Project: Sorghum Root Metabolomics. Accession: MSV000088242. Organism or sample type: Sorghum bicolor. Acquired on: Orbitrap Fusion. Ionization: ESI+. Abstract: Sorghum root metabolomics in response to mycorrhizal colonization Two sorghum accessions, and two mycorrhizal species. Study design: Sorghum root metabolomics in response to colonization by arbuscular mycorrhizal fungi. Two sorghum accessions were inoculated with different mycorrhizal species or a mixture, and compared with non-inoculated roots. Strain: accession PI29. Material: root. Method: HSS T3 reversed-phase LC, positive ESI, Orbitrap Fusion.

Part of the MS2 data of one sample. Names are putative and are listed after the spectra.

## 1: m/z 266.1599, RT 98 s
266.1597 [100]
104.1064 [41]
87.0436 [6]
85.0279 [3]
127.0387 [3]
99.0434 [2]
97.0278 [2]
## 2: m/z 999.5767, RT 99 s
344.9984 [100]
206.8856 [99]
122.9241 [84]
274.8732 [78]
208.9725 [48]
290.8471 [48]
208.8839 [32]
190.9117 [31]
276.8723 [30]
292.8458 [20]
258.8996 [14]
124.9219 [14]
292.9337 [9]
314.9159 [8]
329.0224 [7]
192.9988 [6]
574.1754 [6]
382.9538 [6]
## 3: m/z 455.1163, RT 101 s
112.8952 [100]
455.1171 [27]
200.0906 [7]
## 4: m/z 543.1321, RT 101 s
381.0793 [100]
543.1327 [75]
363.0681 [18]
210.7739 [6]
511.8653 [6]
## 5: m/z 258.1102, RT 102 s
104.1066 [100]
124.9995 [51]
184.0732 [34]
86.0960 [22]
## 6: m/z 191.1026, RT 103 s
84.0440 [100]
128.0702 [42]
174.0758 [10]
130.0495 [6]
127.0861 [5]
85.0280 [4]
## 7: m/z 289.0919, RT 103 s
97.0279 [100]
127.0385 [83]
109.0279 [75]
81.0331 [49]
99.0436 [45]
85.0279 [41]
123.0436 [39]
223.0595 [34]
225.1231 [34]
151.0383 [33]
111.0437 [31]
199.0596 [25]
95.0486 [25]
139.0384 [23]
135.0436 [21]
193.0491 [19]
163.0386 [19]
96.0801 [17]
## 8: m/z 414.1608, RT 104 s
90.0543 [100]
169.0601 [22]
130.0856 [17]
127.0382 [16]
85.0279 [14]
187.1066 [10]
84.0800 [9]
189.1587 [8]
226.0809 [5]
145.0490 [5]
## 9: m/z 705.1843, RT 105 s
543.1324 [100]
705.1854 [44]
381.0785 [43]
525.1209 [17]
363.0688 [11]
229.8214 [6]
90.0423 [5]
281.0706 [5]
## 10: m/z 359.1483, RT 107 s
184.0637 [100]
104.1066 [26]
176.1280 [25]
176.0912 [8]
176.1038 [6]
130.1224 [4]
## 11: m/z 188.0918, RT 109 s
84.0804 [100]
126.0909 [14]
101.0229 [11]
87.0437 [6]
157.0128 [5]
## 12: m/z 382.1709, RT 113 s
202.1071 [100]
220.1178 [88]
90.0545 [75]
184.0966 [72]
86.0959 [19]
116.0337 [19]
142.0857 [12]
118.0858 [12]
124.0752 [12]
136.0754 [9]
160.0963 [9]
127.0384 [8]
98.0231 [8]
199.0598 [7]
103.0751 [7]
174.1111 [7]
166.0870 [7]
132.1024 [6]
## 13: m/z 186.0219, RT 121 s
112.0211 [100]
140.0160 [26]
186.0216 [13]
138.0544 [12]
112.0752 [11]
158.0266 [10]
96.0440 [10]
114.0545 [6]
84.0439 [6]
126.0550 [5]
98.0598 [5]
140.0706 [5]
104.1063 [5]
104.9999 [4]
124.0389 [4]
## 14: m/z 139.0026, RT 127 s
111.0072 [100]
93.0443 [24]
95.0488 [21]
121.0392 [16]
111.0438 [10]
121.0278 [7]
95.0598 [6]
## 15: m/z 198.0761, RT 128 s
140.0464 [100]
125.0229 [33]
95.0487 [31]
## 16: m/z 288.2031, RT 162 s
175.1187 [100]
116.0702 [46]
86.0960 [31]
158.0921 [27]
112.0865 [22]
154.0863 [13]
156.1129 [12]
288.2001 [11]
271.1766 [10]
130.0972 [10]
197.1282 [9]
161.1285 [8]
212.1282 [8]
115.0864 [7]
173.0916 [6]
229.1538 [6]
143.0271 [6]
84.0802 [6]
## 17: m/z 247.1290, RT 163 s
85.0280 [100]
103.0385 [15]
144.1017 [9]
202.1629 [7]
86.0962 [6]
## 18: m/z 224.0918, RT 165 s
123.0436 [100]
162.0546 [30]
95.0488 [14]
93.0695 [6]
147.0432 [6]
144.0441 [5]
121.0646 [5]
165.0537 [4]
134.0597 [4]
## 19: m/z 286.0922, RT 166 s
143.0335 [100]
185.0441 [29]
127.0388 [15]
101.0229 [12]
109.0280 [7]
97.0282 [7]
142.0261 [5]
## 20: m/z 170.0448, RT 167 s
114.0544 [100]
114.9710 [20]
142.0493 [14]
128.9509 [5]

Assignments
1 (266.1599): The ion is C11H24NO6+.
Annotated peaks: 85.0279 = C4H5O2+ | 87.0436 = C4H7O2+ | 97.0278 = C5H5O2+ | 99.0434 = C5H7O2+ | 104.1064 = C5H14NO+ | 127.0387 = C6H7O3+ | 266.1597 = C11H24NO6+ precursor
2 (999.5767): No confident match or formula.
3 (455.1163): Not annotated.
4 (543.1321): The ion is C21H28NaO15+. Estimated probability 0.94.
Annotated peaks: 363.0681 = C15H16NaO9+ | 381.0793 = C17H17O10+ | 543.1327 = C21H28NaO15+ precursor
5 (258.1102): Level 2: Glycero-3-phosphocholine | C8H21NO6P | [M]+ | C[N+](C)(C)CCOP(=O)(O)OCC(O)CO.
Annotated peaks: 86.0960 = C5H12N+ | 104.1066 = C5H14NO+ | 124.9995 = C2H6O4P+ | 184.0732 = C5H15NO4P+
6 (191.1026): Ion C7H15N2O4+, likely [M+H]+ of C7H14N2O4; structure open. Estimated probability 0.98.
Annotated peaks: 84.0440 = C4H6NO+ | 85.0280 = C4H5O2+ | 127.0861 = C6H11N2O+ | 128.0702 = C6H10NO2+ | 130.0495 = C5H8NO3+ | 174.0758 = C7H12NO4+
Candidates for C7H14N2O4 [M+H]+, with the chance of each: n5-(2-hydroxyethyl)-l-glutamine, NC(CCC(=O)NCCO)C(=O)O, p=41% | none of these, p=59%
7 (289.0919): The ion is C12H17O8+.
Annotated peaks: 81.0331 = C5H5O+ | 85.0279 = C4H5O2+ | 95.0486 = C6H7O+ | 97.0279 = C5H5O2+ | 99.0436 = C5H7O2+ | 109.0279 = C6H5O2+ | 111.0437 = C6H7O2+ | 123.0436 = C7H7O2+ | 127.0385 = C6H7O3+ | 135.0436 = C8H7O2+ | 139.0384 = C7H7O3+ | 151.0383 = C8H7O3+ | 163.0386 = C9H7O3+ | 193.0491 = C10H9O4+ | 199.0596 = C9H11O5+ | 223.0595 = C11H11O5+
8 (414.1608): Ion C15H28NO12+, likely [M+H]+ of C15H27NO12; structure open. Estimated probability 0.97.
Annotated peaks: 84.0800 = C5H10N+ | 85.0279 = C4H5O2+ | 90.0543 = C3H8NO2+ | 127.0382 = C6H7O3+ | 130.0856 = C6H12NO2+ | 145.0490 = C6H9O4+
9 (705.1843): Ion C27H38NaO20+, likely [M+Na]+ of C27H38O20; structure open.
Annotated peaks: 381.0785 = C15H18NaO10+ | 525.1209 = C21H26NaO14+ | 543.1324 = C23H27O15+ | 705.1854 = C27H38NaO20+ precursor
10 (359.1483): Unknown.
11 (188.0918): The ion is C8H14NO4+.
Annotated peaks: 84.0804 = C5H10N+ | 87.0437 = C4H7O2+ | 101.0229 = C4H5O3+ | 126.0909 = C7H12NO+
12 (382.1709): The ion is C15H28NO10+. Estimated probability 1.00.
Annotated peaks: 86.0959 = C5H12N+ | 90.0545 = C3H8NO2+ | 98.0231 = C4H4NO2+ | 103.0751 = C5H11O2+ | 116.0337 = C4H6NO3+ | 118.0858 = C5H12NO2+ | 124.0752 = C7H10NO+ | 127.0384 = C6H7O3+ | 132.1024 = C6H14NO2+ | 136.0754 = C8H10NO+ | 142.0857 = C7H12NO2+ | 160.0963 = C7H14NO3+ | 174.1111 = C8H16NO3+ | 184.0966 = C9H14NO3+ | 199.0598 = C9H11O5+ | 202.1071 = C9H16NO4+ | 220.1178 = C9H18NO5+
13 (186.0219): The ion is C7H8NO3S+.
Annotated peaks: 84.0439 = C4H6NO+ | 96.0440 = C5H6NO+ | 98.0598 = C5H8NO+ | 104.9999 = C3H5O2S+ | 112.0211 = C5H6NS+ | 114.0545 = C5H8NO2+ | 124.0389 = C6H6NO2+ | 126.0550 = C6H8NO2+ | 138.0544 = C7H8NO2+ | 140.0160 = C6H6NOS+ | 158.0266 = C6H8NO2S+ | 186.0216 = C7H8NO3S+ precursor
Candidates, with the chance of each: O=C(O)CCC(=O)NC(CS)C(=O)O as [M+H-2H2O]+ (in silico), p=16% | 2-(2,5-dioxopyrrolidin-1-yl)-3-sulfanylpropanoic acid, O=C(O)C(CS)N1C(=O)CCC1=O as [M+H-H2O]+, p=4% | none of these, p=80%
14 (139.0026): The ion is C6H3O4+.
Annotated peaks: 111.0072 = C5H3O3+
15 (198.0761): The ion is C9H12NO4+. Class: Phenols.
Annotated peaks: 95.0487 = C6H7O+ | 125.0229 = C6H5O3+ | 140.0464 = C7H8O3+•
16 (288.2031): C12H25N5O3, [M+H]+: isoleucylarginine or an isomer (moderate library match). CCC(C)C(N)C(=O)NC(CCCN=C(N)N)C(=O)O.
Annotated peaks: 84.0802 = C5H10N+ | 86.0960 = C5H12N+ | 112.0865 = C5H10N3+ | 115.0864 = C5H11N2O+ | 116.0702 = C5H10NO2+ | 130.0972 = C5H12N3O+ | 156.1129 = C7H14N3O+ | 158.0921 = C6H12N3O2+ | 175.1187 = C6H15N4O2+ | 229.1538 = C11H21N2O3+ | 288.2001 = C12H26N5O3+ precursor
17 (247.1290): The ion is C10H19N2O5+. Estimated probability 0.94.
Annotated peaks: 85.0280 = C4H5O2+ | 86.0962 = C5H12N+ | 103.0385 = C4H7O3+ | 144.1017 = C7H14NO2+
18 (224.0918): Ion C11H14NO4+, likely [M+H]+ of C11H13NO4; structure open.
Annotated peaks: 93.0695 = C7H9+ | 95.0488 = C6H7O+ | 121.0646 = C8H9O+ | 123.0436 = C7H7O2+ | 134.0597 = C8H8NO+ | 144.0441 = C9H6NO+ | 147.0432 = C9H7O2+ | 162.0546 = C9H8NO2+ | 165.0537 = C9H9O3+
19 (286.0922): The ion is C12H16NO7+.
Annotated peaks: 97.0282 = C5H5O2+ | 101.0229 = C4H5O3+ | 109.0280 = C6H5O2+ | 127.0388 = C6H7O3+ | 143.0335 = C6H7O4+ | 185.0441 = C8H9O5+
20 (170.0448): The ion is C7H8NO4+.
Annotated peaks: 114.0544 = C5H8NO2+ | 142.0493 = C6H8NO3+
